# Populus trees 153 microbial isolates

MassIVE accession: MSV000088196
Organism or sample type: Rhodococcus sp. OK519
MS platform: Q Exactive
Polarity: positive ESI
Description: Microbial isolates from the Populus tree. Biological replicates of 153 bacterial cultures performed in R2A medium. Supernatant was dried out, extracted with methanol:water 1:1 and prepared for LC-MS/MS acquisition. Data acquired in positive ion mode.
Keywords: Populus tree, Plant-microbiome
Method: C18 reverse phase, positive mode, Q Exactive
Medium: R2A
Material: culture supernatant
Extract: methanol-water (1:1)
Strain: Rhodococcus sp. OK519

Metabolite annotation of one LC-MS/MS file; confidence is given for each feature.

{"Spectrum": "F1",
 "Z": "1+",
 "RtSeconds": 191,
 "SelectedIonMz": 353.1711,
 "peak_list": [[194.0814, 100, "C10H12NO3+"], [353.1711, 91, "precursor"], [220.1335, 41, "C13H18NO2+"], [307.1655, 26, "C16H23N2O4+ (CH2O2 lost)"], [194.1052, 14, "C10H14N2O2+•"], [151.0504, 14, "C7H7N2O2+"], [208.1210, 14, "C11H16N2O2+•"], [202.1228, 11, "C13H16NO+"], [130.0864, 11, "C6H12NO2+"], [148.0758, 11, "C9H10NO+"]]}
Interpretation: C17H25N2O6+; most likely C17H24N2O6 as [M+H]+. No structure assigned.

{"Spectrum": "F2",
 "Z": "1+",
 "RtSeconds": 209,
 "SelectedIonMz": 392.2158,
 "peak_list": [[392.2166, 100, "precursor"], [279.1320, 70, "C12H20N2NaO4+"], [233.1281, 7, "C13H17N2O2+"], [280.1357, 6], [166.0477, 5, "C6H9NNaO3+"], [120.0808, 5], [149.0235, 5, "C8H5O3+"], [261.1222, 3, "C12H18N2NaO3+"], [293.1289, 2], [215.1182, 2]]}
Interpretation: C18H31N3NaO5+; most likely C18H31N3O5 as [M+Na]+. No structure assigned.

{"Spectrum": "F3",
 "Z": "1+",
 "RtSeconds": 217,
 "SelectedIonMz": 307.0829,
 "peak_list": [[307.0829, 100, "precursor"], [164.0456, 28, "C7H6N3O2+"], [208.0355, 26], [180.0406, 21, "C7H6N3O3+"], [261.0775, 13, "C15H9N4O+ (CH2O2 lost)"], [279.0880, 8, "C15H11N4O2+ (CO lost)"], [263.0930, 5, "C15H11N4O+ (CO2 lost)"], [289.0724, 3, "C16H9N4O2+ (H2O lost)"], [190.1229, 2], [165.0490, 1]]}
Interpretation: C16H11N4O3+; most likely C16H10N4O3 as [M+H]+. No structure assigned.

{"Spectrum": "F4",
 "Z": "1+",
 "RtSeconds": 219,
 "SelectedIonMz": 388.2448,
 "peak_list": [[130.0864, 100, "C6H12NO2+"], [388.2448, 94, "precursor"], [144.1021, 92, "C7H14NO2+"], [243.1706, 92, "C12H23N2O3+"], [229.1549, 35, "C11H21N2O3+"], [118.0864, 24, "C5H12NO2+"], [289.1761, 21, "C13H25N2O5+ (C5H9NO lost)"], [132.1020, 19, "C6H14NO2+"], [102.0915, 15, "C5H12NO+"], [116.1071, 14, "C6H14NO+"]]}
Interpretation: Ion formula probably C18H34N3O6+.

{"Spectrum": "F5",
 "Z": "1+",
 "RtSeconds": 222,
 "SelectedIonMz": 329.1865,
 "peak_list": [[329.1865, 100, "precursor"], [198.0916, 10, "C13H12NO+"], [283.1808, 8, "C18H23N2O+ (CH2O2 lost)"], [169.1338, 1, "C9H17N2O+"], [170.0962, 1, "C12H12N+"], [284.1844, 1], [229.1551, 1, "C11H21N2O3+"], [197.1288, 1, "C10H17N2O2+"], [199.0948, 1]]}
Interpretation: C19H25N2O3+; most likely C19H24N2O3 as [M+H]+. No structure assigned.

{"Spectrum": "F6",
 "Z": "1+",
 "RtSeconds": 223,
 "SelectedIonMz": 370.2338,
 "peak_list": [[229.1551, 100, "C11H21N2O3+"], [182.1178, 63, "C10H16NO2+"], [154.1229, 34, "C9H16NO+"], [211.1444, 27, "C11H19N2O2+"], [239.1394, 17, "C12H19N2O3+"], [126.0551, 13, "C6H8NO2+"], [230.1586, 7], [183.1495, 4, "C10H19N2O+"], [183.1211, 4], [281.1866, 4]]}
Interpretation: C18H32N3O5+; most likely C18H31N3O5 as [M+H]+. No structure assigned.

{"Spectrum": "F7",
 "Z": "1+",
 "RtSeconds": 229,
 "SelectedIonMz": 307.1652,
 "peak_list": [[166.0865, 100, "C9H12NO2+"], [120.0809, 96], [142.0865, 25, "C7H12NO2+"], [177.1025, 11, "C10H13N2O+"], [223.1080, 10, "C11H15N2O3+ (C5H8O lost)"], [114.0915, 9, "C6H12NO+"], [167.0898, 5], [121.0842, 5], [149.0600, 2], [131.0492, 2]]}
Interpretation: C16H23N2O4+; most likely C16H22N2O4 as [M+H]+. No structure assigned. Likely class: Carboxylic acids and derivatives.

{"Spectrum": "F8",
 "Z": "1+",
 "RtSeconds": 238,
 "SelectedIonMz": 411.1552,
 "peak_list": [[383.1607, 100, "C21H23N2O5+ (CO lost)"], [384.1639, 15], [411.1548, 10, "precursor"], [337.1554, 8, "C20H21N2O3+ (C2H2O3 lost)"], [317.1136, 6, "C16H17N2O5+ (C6H6O lost)"], [107.0492, 5, "C7H7O+"], [190.0502, 5, "C10H8NO3+"], [240.1023, 4], [165.0550, 4], [134.0601, 3]]}
Interpretation: Ion formula probably C22H23N2O6+.

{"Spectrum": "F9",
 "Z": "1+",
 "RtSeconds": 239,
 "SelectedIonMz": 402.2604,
 "peak_list": [[231.1707, 100, "C11H23N2O3+"], [253.1550, 61, "C13H21N2O3+"], [132.1021, 18, "C6H14NO2+"], [225.1600, 13, "C12H21N2O2+"], [154.0864, 12, "C8H12NO2+"], [172.0970, 10, "C8H14NO3+"], [232.1744, 8], [185.1651, 6, "C10H21N2O+"], [144.1021, 6, "C7H14NO2+"], [159.1129, 6, "C7H15N2O2+"]]}
Interpretation: C19H36N3O6+; most likely C19H35N3O6 as [M+H]+. No structure assigned. Likely class: Carboxylic acids and derivatives.

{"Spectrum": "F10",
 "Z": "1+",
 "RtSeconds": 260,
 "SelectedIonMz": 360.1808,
 "peak_list": [[270.1492, 100, "C17H20NO2+ (C3H6O3 lost)"], [282.1492, 97, "C18H20NO2+ (C2H6O3 lost)"], [300.1598, 82, "C18H22NO3+ (C2H4O2 lost)"], [360.1808, 46, "precursor"], [296.1649, 40, "C19H22NO2+ (CH2O2 + H2O lost)"], [258.1493, 26, "C16H20NO2+"], [324.1598, 24, "C20H22NO3+ (2 H2O lost)"], [314.1752, 23, "C19H24NO3+ (CH2O2 lost)"], [254.1543, 19, "C17H20NO+"], [103.0392, 13, "C4H7O3+"]]}
Interpretation: C20H26NO5+; most likely C20H25NO5 as [M+H]+. No structure assigned.

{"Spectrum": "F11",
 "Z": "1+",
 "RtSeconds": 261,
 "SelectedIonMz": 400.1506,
 "peak_list": [[265.0823, 100, "C12H13N2O5+"], [283.0929, 79, "C12H15N2O6+"], [130.0653, 72, "C9H8N+"], [243.0980, 52, "C10H15N2O5+"], [259.1082, 22, "C14H15N2O3+"], [153.0660, 20, "C7H9N2O2+"], [225.0873, 19, "C10H13N2O4+"], [253.0976, 14, "C15H13N2O2+"], [372.1553, 13, "C19H22N3O5+ (CO lost)"], [225.1026, 12, "C14H13N2O+"]]}
Interpretation: Ion formula probably C20H22N3O6+.

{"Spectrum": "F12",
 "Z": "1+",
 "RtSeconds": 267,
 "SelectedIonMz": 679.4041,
 "peak_list": [[201.1236, 100, "C9H17N2O3+"], [383.2294, 56], [215.1394, 48, "C10H19N2O3+"], [300.1922, 46, "C14H26N3O4+"], [187.1443, 45, "C9H19N2O2+"], [173.1287, 35, "C8H17N2O2+"], [296.1974, 32, "C15H26N3O3+"], [401.2400, 32, "C18H33N4O6+"], [397.2451, 21], [496.3133, 21, "C24H42N5O6+"]]}
Interpretation: C33H55N6O9+; most likely C33H54N6O9 as [M+H]+. No structure assigned.

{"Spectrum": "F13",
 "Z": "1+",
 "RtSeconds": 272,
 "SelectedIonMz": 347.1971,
 "peak_list": [[188.1072, 100, "C12H14NO+"], [154.1229, 99, "C9H16NO+"], [182.1178, 61, "C10H16NO2+"], [216.1023, 35, "C13H14NO2+"], [116.0708, 16, "C5H10NO2+"], [189.1107, 7], [155.1262, 6], [183.1211, 5], [263.1395, 5, "C14H19N2O3+ (C5H8O lost)"], [204.1388, 4]]}
Interpretation: C19H27N2O4+; most likely C19H26N2O4 as [M+H]+. No structure assigned.

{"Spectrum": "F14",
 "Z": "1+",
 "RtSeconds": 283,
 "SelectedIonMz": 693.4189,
 "peak_list": [[397.2451, 100], [201.1235, 84, "C9H17N2O3+"], [215.1394, 66, "C10H19N2O3+"], [314.2077, 54, "C15H28N3O4+"], [379.2344, 48], [187.1443, 47, "C9H19N2O2+"], [173.1287, 41, "C8H17N2O2+"], [415.2554, 40, "C19H35N4O6+"], [310.2129, 32, "C16H28N3O3+"], [510.3294, 31, "C25H44N5O6+"]]}
Interpretation: C34H57N6O9+; most likely C34H56N6O9 as [M+H]+. No structure assigned.

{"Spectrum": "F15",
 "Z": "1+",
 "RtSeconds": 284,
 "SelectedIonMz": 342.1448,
 "peak_list": [[130.0653, 100, "C9H8N+"], [185.0923, 53, "C8H13N2O3+"], [225.0872, 26, "C10H13N2O4+"], [225.1024, 13, "C14H13N2O+"], [114.0551, 12, "C5H8NO2+"], [139.0867, 12, "C7H11N2O+"], [253.0974, 10, "C15H13N2O2+ (C3H7NO2 lost)"], [314.1501, 7, "C17H20N3O3+ (CO lost)"], [342.1454, 7, "precursor"], [201.1024, 7, "C12H13N2O+"]]}
Interpretation: C18H20N3O4+; most likely C18H19N3O4 as [M+H]+. No structure assigned.

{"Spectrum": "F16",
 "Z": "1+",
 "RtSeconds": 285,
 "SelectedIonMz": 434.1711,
 "peak_list": [[130.0653, 100, "C9H8N+"], [317.1136, 74, "C16H17N2O5+"], [277.1186, 72, "C14H17N2O4+"], [165.0548, 30, "C9H9O3+"], [225.1025, 27, "C14H13N2O+"], [231.1131, 26, "C13H15N2O2+"], [253.0974, 21, "C15H13N2O2+"], [125.0710, 16, "C6H9N2O+"], [153.0661, 14, "C7H9N2O2+"], [406.1765, 10, "C23H24N3O4+ (CO lost)"]]}
Interpretation: C24H24N3O5+; most likely C24H23N3O5 as [M+H]+. No structure assigned.

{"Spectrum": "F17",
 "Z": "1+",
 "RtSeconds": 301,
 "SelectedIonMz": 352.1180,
 "peak_list": [[352.1184, 100, "precursor"], [334.1077, 11, "C20H16NO4+ (H2O lost)"], [306.1126, 4, "C19H16NO3+ (CH2O2 lost)"], [206.0451, 4, "C10H8NO4+"], [324.0875, 4, "C18H14NO5+ (C2H4 lost)"], [307.1074, 3], [123.0805, 2, "C8H11O+"], [306.0773, 1, "C18H12NO4+ (C2H6O lost)"], [287.0938, 1, "C19H13NO2+•"], [101.0597, 1, "C5H9O2+"]]}
Interpretation: C20H18NO5+; most likely C20H17NO5 as [M+H]+. No structure assigned.
Structure candidates for C20H17NO5 [M+H]+, most likely first: 32% CCOc1c(C(=O)O)oc2c3cc(OC)ccc3n(-c3ccccc3)c12; 4% CCn1c(-c2ccccc2)c(C(=O)O)c(=O)c2cccc(CC(=O)O)c21; 4% CCOc1cc(C=C2N=C(c3ccccc3)OC2=O)ccc1CC(=O)O; 60% none of these

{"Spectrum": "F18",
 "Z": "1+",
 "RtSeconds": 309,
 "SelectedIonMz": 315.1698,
 "peak_list": [[269.1652, 100, "C17H21N2O+ (CH2O2 lost)"], [315.1707, 56, "precursor"], [198.0915, 11, "C13H12NO+"], [270.1686, 9], [297.1602, 3]]}
Interpretation: C18H23N2O3+; most likely C18H22N2O3 as [M+H]+. No structure assigned.
Structure candidates for C18H22N2O3 [M+H]+, most likely first: 13% Cc1nc2ccccc2c(C)c1CC(=O)NC(C(=O)O)C(C)C; 87% none of these

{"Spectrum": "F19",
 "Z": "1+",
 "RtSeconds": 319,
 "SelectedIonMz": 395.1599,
 "peak_list": [[395.1605, 100, "precursor"], [367.1656, 99, "C21H23N2O4+ (CO lost)"], [107.0492, 49, "C7H7O+"], [326.1026, 22, "C18H16NO5+ (C4H7N lost)"], [301.1185, 22, "C16H17N2O4+ (C6H6O lost)"], [368.1689, 16], [321.1601, 9, "C20H21N2O2+ (C2H2O3 lost)"], [270.1128, 8, "C16H16NO3+"], [252.1021, 7, "C16H14NO2+"], [298.1076, 7, "C17H16NO4+ (C5H7NO lost)"]]}
Interpretation: C22H23N2O5+; most likely C22H22N2O5 as [M+H]+. No structure assigned. Likely class: Carboxylic acids and derivatives.

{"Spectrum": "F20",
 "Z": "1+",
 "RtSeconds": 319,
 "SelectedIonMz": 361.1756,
 "peak_list": [[361.1762, 100, "precursor"], [333.1813, 51, "C18H25N2O4+ (CO lost)"], [107.0493, 47, "C7H7O+"], [292.1183, 22, "C15H18NO5+ (C4H7N lost)"], [267.1342, 10, "C13H19N2O4+ (C6H6O lost)"], [287.1758, 8, "C17H23N2O2+ (C2H2O3 lost)"], [334.1844, 6], [315.1702, 5, "C18H23N2O3+ (CH2O2 lost)"], [218.1180, 4, "C13H16NO2+"], [227.1394, 4, "C11H19N2O3+"]]}
Interpretation: C19H25N2O5+; most likely C19H24N2O5 as [M+H]+. No structure assigned.

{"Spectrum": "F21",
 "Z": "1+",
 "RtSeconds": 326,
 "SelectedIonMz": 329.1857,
 "peak_list": [[283.1808, 100, "C18H23N2O+ (CH2O2 lost)"], [329.1864, 32, "precursor"], [284.1843, 11], [198.0915, 8, "C13H12NO+"], [227.1183, 2]]}
Interpretation: C19H25N2O3+; most likely C19H24N2O3 as [M+H]+. No structure assigned. Likely class: Carboxylic acids and derivatives.

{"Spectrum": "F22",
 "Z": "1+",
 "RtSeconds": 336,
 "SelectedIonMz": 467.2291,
 "peak_list": [[255.1131, 100, "C15H15N2O2+"], [324.1711, 45, "C19H22N3O2+"], [296.1763, 42, "C18H22N3O+"], [235.1081, 34, "C12H15N2O3+"], [256.1166, 10], [227.1183, 9, "C14H15N2O+"], [439.2350, 8, "C24H31N4O4+ (CO lost)"], [352.1657, 6, "C20H22N3O3+"], [297.1799, 5], [325.1746, 5]]}
Interpretation: C25H31N4O5+; most likely C25H30N4O5 as [M+H]+. No structure assigned.

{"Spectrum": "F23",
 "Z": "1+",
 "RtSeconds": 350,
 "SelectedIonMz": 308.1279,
 "peak_list": [[308.1286, 100, "precursor"], [253.0738, 66, "C15H11NO3+•"], [254.0782, 5], [280.1335, 3, "C18H18NO2+ (CO lost)"], [266.0813, 3, "C16H12NO3+ (C3H6 lost)"], [123.0806, 3, "C8H11O+"], [267.1208, 2], [265.0735, 2], [252.0658, 2], [267.0843, 1]]}
Interpretation: Ion formula C19H18NO3+; adduct and structure open.

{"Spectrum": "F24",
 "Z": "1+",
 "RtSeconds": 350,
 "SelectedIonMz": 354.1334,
 "peak_list": [[308.1285, 100, "C19H18NO3+ (CH2O2 lost)"], [309.1320, 13], [253.0737, 10, "C15H11NO3+•"], [266.0813, 1]]}
Interpretation: Ion formula C20H20NO5+; adduct and structure open.

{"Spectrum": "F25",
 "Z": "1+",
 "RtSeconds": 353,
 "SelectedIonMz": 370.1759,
 "peak_list": [[130.0653, 100, "C9H8N+"], [253.1185, 36, "C12H17N2O4+"], [213.1236, 24, "C10H17N2O3+"], [225.1026, 15, "C14H13N2O+"], [167.1181, 14, "C9H15N2O+"], [253.0981, 14, "C15H13N2O2+"], [114.0551, 10, "C5H8NO2+"], [229.1340, 10, "C14H17N2O+"], [342.1817, 6, "C19H24N3O3+ (CO lost)"], [370.1764, 5, "precursor"]]}
Interpretation: C20H24N3O4+; most likely C20H23N3O4 as [M+H]+. No structure assigned.

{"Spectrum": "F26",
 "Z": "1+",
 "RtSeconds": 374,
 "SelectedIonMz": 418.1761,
 "peak_list": [[130.0652, 100, "C9H8N+"], [301.1185, 57, "C16H17N2O4+"], [261.1236, 55, "C14H17N2O3+"], [215.1181, 26, "C13H15N2O+"], [225.1024, 21, "C14H13N2O+"], [253.0974, 16, "C15H13N2O2+"], [390.1815, 8, "C23H24N3O3+ (CO lost)"], [255.1130, 8, "C15H15N2O2+"], [277.1338, 8, "C18H17N2O+"], [114.0550, 6, "C5H8NO2+"]]}
Interpretation: C24H24N3O4+; most likely C24H23N3O4 as [M+H]+. No structure assigned.

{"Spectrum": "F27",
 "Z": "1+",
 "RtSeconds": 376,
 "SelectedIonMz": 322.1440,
 "peak_list": [[254.0816, 100, "C15H12NO3+ (C5H8 lost)"], [322.1444, 34, "precursor"], [266.0816, 12, "C16H12NO3+ (C4H8 lost)"], [255.0850, 8], [280.0976, 2], [281.1366, 2], [123.0806, 2], [222.0920, 2], [253.0735, 2], [238.0870, 2]]}
Interpretation: Ion formula C20H20NO3+; adduct and structure open.

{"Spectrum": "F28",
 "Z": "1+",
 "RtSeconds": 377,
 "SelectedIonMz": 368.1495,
 "peak_list": [[322.1443, 100, "C20H20NO3+ (CH2O2 lost)"], [254.0816, 57, "C15H12NO3+"], [323.1476, 15], [255.0850, 6], [266.0816, 6, "C16H12NO3+"], [123.0417, 1]]}
Interpretation: C21H22NO5+; most likely C21H21NO5 as [M+H]+. No structure assigned.

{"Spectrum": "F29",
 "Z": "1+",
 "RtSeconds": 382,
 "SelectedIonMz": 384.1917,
 "peak_list": [[130.0653, 100, "C9H8N+"], [267.1342, 38, "C13H19N2O4+"], [227.1393, 27, "C11H19N2O3+"], [181.1337, 17, "C10H17N2O+"], [225.1025, 15, "C14H13N2O+"], [253.0974, 13, "C15H13N2O2+"], [243.1495, 8, "C15H19N2O+"], [114.0551, 8, "C5H8NO2+"], [356.1972, 6, "C20H26N3O3+ (CO lost)"], [131.0686, 5]]}
Interpretation: C21H26N3O4+; most likely C21H25N3O4 as [M+H]+. No structure assigned. Likely class: Carboxylic acids and derivatives.

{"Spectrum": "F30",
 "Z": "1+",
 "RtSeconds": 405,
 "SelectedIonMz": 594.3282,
 "peak_list": [[269.1288, 100, "C16H17N2O2+"], [338.1867, 38, "C20H24N3O2+"], [249.1237, 32, "C13H17N2O3+"], [310.1917, 26, "C19H24N3O+"], [366.1815, 15, "C21H24N3O3+"], [241.1339, 11, "C15H17N2O+"], [270.1322, 11], [229.1550, 10, "C11H21N2O3+"], [339.1902, 5], [250.1274, 3]]}
Interpretation: C32H44N5O6+; most likely C32H43N5O6 as [M+H]+. No structure assigned.

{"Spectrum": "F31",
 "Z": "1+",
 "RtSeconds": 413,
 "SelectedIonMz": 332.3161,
 "peak_list": [[332.3164, 100, "precursor"], [284.2952, 12, "C18H38NO+ (CH4O2 lost)"], [149.0599, 8], [122.0814, 4, "C4H12NO3+"], [314.3060, 2, "C19H40NO2+ (H2O lost)"], [123.0806, 1, "C8H11O+"], [113.0599, 1, "C6H9O2+"], [308.8993, 1], [109.1013, 1, "C8H13+"], [169.0863, 1]]}
Interpretation: Ion formula probably C19H42NO3+.

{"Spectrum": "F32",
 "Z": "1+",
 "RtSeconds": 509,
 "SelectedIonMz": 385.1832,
 "peak_list": [[255.1206, 100, "C11H20NaO5+"], [123.0418, 68, "C5H8NaO2+"], [385.1841, 54, "precursor"], [137.0575, 48, "C6H10NaO2+"], [338.3419, 32], [181.0837, 27, "C8H14NaO3+"], [183.0630, 25, "C7H12NaO4+"], [197.0786, 25, "C8H14NaO4+"], [237.1100, 19, "C11H18NaO4+"], [179.1044, 16, "C9H16NaO2+"]]}
Interpretation: C17H30NaO8+; most likely C17H30O8 as [M+Na]+. No structure assigned.
